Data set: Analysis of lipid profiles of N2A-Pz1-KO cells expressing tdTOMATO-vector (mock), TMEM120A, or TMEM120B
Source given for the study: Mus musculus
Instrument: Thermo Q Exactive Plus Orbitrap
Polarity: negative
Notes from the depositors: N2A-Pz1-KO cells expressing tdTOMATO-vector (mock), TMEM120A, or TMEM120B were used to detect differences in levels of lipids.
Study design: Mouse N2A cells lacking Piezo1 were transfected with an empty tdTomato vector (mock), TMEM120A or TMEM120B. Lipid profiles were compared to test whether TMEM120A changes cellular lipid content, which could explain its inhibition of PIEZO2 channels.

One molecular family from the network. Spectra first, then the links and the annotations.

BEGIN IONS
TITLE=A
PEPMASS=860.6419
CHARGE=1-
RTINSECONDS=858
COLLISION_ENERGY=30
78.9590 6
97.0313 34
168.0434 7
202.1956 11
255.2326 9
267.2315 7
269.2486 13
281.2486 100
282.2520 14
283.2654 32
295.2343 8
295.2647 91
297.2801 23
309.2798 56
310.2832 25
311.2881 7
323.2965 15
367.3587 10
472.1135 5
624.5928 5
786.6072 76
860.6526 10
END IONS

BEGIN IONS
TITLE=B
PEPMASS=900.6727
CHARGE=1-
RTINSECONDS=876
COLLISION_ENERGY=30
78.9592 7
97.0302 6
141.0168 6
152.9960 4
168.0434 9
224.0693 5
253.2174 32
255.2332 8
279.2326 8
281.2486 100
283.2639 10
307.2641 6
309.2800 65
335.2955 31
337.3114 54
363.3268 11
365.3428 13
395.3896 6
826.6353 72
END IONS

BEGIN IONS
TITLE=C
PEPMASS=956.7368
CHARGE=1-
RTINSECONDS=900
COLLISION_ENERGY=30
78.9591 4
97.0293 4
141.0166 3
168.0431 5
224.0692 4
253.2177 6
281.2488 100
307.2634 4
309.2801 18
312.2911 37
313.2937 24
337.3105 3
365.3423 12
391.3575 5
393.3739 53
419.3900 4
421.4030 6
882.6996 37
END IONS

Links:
C - B: 56.0641 (+C4H8)
B - A: 40.0308 (+C3H4)

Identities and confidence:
B: [M+CH3COO]- of PC 40:2, C48H92NO8P (rule-based lipid annotation).
C: Level 3: PC 18:1_26:1 | C52H100NO8P | [M+CH3COO]-.
A: Lipid: PC 37:1 (C45H88NO8P, [M+CH3COO]-).
